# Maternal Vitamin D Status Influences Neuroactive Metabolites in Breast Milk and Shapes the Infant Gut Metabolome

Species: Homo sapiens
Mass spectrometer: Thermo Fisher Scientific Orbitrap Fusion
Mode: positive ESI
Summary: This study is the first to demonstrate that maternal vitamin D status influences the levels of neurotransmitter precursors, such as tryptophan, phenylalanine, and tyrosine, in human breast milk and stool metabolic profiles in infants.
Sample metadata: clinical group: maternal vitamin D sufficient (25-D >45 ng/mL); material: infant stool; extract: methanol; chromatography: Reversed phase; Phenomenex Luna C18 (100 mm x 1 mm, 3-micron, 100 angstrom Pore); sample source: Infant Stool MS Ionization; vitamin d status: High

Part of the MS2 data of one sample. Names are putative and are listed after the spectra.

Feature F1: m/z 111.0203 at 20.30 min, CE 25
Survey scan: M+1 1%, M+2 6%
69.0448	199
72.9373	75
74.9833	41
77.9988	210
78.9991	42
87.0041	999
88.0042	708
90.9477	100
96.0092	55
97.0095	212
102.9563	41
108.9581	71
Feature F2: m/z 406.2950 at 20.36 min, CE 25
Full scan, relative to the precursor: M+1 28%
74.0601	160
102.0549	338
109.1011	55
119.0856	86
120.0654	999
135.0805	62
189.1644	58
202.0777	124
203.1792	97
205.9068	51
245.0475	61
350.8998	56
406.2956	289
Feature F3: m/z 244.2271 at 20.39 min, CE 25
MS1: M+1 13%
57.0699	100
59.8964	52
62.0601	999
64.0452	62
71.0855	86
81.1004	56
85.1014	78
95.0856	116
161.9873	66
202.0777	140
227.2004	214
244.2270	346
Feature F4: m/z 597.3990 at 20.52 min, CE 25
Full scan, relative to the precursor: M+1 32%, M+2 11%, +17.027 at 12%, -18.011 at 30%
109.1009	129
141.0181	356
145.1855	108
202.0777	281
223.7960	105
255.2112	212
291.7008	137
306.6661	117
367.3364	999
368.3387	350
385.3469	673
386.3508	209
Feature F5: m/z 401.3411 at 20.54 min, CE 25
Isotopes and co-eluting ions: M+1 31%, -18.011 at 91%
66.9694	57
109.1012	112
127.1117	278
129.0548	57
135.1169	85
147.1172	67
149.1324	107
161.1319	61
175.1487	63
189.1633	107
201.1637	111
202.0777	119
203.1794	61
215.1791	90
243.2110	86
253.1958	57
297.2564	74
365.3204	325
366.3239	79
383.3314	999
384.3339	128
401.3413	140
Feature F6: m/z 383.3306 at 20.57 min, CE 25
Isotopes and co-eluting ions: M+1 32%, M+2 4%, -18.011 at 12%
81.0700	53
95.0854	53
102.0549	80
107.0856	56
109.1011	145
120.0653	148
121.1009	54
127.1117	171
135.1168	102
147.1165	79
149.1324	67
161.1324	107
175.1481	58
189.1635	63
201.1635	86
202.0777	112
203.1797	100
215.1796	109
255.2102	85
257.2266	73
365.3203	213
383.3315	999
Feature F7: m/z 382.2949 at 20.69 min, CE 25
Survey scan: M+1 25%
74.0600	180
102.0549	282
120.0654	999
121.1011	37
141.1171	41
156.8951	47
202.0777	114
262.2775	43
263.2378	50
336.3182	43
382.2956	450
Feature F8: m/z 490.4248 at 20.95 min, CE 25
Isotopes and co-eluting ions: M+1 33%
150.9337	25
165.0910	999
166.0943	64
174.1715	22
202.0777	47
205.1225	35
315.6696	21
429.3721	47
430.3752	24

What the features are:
F1 (111.0203): Not annotated.
F2 (406.2950): Composition C24H40NO4+; not identified further. (p = 0.99).
Peak formulas, by exact mass: 74.0601 C3H8NO+ | 102.0549 C4H8NO2+ | 109.1011 C8H13+ | 119.0856 C9H11+ | 120.0654 C4H10NO3+ | 135.0805 C9H11O+ | 189.1644 C14H21+ | 203.1792 C15H23+ | 406.2956 precursor
F3 (244.2271): Level 3: NAE 12:0 | C14H29NO2 | [M+H]+.
Peak formulas, by exact mass: 57.0699 C4H9+ | 62.0601 C2H8NO+ | 71.0855 C5H11+ | 85.1014 C6H13+ | 95.0856 C7H11+ | 227.2004 C14H27O2+ loss of NH3 | 244.2270 precursor
F4 (597.3990): C33H57O9+; most likely C33H56O9 as [M+H]+. No structure assigned. (p = 0.91).
Peak formulas, by exact mass: 109.1009 C8H13+ | 141.0181 C6H5O4+ | 255.2112 C19H27+ | 367.3364 C27H43+ | 385.3469 C27H45O+
F5 (401.3411): Composition C27H45O2+; not identified further.
Peak formulas, by exact mass: 109.1012 C8H13+ | 127.1117 C8H15O+ | 135.1169 C10H15+ | 147.1172 C11H15+ | 149.1324 C11H17+ | 161.1319 C12H17+ | 175.1487 C13H19+ | 189.1633 C14H21+ | 201.1637 C15H21+ | 203.1794 C15H23+ | 215.1791 C16H23+ | 243.2110 C18H27+ | 365.3204 C27H41+ loss of 2 H2O | 383.3314 C27H43O+ loss of H2O | 401.3413 precursor
F6 (383.3306): Composition C27H43O+; not identified further.
Peak formulas, by exact mass: 81.0700 C6H9+ | 95.0854 C7H11+ | 107.0856 C8H11+ | 109.1011 C8H13+ | 121.1009 C9H13+ | 127.1117 C8H15O+ | 135.1168 C10H15+ | 147.1165 C11H15+ | 149.1324 C11H17+ | 161.1324 C12H17+ | 175.1481 C13H19+ | 189.1635 C14H21+ | 201.1635 C15H21+ | 203.1797 C15H23+ | 215.1796 C16H23+ | 255.2102 C19H27+ | 257.2266 C19H29+ | 365.3203 C27H41+ loss of H2O | 383.3315 precursor
Chance of each structure for C27H44O2 [M+H-H2O]+: 24-oxocholesterol (LMST01010133), CC(C)C(=O)CCC(C)C1CCC2C3CC=C4CC(O)CCC4(C)C3CCC12C 0.12 | none of these 0.88
F7 (382.2949): Composition C22H40NO4+; not identified further.
Peak formulas, by exact mass: 74.0600 C3H8NO+ | 102.0549 C4H8NO2+ | 120.0654 C4H10NO3+ | 263.2378 C18H31O+ | 382.2956 precursor
F8 (490.4248): Composition C31H56NO3+; not identified further.
Peak formulas, by exact mass: 165.0910 C10H13O2+ | 429.3721 C29H49O2+ loss of C2H7NO
